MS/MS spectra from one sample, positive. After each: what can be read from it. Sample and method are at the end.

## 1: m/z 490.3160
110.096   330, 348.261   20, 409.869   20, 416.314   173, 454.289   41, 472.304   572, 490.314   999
Assigned ions: 472.304 C28H42NO5+, 110.096 C7H12N+. Ion formula C28H44NO6+; adduct and structure open. Retention time: 6.1 min.
Chance of each structure for C28H43NO6 [M+H]+: Borrelidin, CC1CC(C)CC(C)C(O)C(C#N)=CC=CCC(C2CCCC2C(=O)O)OC(=O)CC(O)C(C)C1: 18%; none of these: 82%

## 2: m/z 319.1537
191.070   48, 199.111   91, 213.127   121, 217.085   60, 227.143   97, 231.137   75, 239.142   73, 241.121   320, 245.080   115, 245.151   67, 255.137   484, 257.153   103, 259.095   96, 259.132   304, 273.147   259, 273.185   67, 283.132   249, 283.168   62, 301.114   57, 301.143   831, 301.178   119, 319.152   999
Likely formula C18H22O5 ([M+H]+, ion C18H23O5+). Retention time: 6.1 min.

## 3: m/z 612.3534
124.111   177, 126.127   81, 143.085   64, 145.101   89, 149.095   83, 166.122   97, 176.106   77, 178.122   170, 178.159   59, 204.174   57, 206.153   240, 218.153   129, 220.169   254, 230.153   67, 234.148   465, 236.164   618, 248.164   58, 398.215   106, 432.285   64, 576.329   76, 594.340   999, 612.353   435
Fragment formulas: 594.340 C35H48NO7+, 236.164 C14H22NO2+, 234.148 C14H20NO2+, 220.169 C14H22NO+, 206.153 C13H20NO+, 124.111 C8H14N+. Best ion formula, uncertain: C35H50NO8+. Retention time: 6.1 min.

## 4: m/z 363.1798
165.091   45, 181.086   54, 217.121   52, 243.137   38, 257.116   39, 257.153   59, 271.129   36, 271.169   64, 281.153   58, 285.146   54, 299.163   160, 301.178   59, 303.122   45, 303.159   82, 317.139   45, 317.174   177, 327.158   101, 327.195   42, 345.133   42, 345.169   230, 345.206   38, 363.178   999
Peaks explained: 345.169 C20H25O5+, 317.174 C19H25O4+, 299.163 C19H23O3+. Likely formula C20H26O6 ([M+H]+, ion C20H27O6+). Retention time: 6.1 min.

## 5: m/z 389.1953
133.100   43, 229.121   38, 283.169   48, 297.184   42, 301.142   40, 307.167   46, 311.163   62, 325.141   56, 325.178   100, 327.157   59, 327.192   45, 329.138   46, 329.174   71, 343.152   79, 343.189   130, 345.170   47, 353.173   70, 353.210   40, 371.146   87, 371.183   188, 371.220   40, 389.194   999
Fragments: 371.183 C22H27O5+, 353.173 C22H25O4+, 343.189 C21H27O4+, 343.152 C20H23O5+, 329.174 C20H25O4+, 325.178 C21H25O3+. Ion formula C22H29O6+; adduct and structure open. Retention time: 6.3 min.

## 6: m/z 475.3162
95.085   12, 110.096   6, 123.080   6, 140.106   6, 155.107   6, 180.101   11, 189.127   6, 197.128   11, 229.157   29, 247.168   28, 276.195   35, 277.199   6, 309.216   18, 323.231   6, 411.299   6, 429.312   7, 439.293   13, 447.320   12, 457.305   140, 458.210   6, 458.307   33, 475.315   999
Fragment formulas: 457.305 C27H41N2O4+, 309.216 C17H29N2O3+, 276.195 C17H26NO2+, 247.168 C16H23O2+. Ion formula C27H43N2O5+; adduct and structure open. Retention time: 6.3 min.

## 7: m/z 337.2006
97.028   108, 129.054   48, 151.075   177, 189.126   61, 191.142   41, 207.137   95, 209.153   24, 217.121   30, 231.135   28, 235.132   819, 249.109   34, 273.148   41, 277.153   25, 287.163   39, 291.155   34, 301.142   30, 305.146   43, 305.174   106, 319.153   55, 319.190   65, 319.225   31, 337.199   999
Assigned ions: 235.132 C14H19O3+, 151.075 C9H11O2+, 97.028 C5H5O2+. Likely formula C19H28O5 ([M+H]+, ion C19H29O5+). Retention time: 6.3 min.

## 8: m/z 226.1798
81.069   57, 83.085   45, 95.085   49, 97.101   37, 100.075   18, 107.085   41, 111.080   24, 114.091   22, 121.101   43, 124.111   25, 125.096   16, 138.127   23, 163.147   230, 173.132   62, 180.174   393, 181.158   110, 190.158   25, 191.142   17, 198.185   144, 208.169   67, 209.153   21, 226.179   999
Main product ions: 198.185 C12H24NO+, 181.158 C12H21O+, 180.174 C12H22N+, 163.147 C12H19+. Ion formula C13H24NO2+; adduct and structure open. Retention time: 6.4 min.

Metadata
Source given for the study: environmental samples
MS platform: LTQ Orbitrap Elite
Method: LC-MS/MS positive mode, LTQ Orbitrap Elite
Setting: surf zone
Latitude and longitude as deposited: 32.63 N, 117.14 W
Extract: PPL solid-phase extraction
Material: seawater or river water
Study: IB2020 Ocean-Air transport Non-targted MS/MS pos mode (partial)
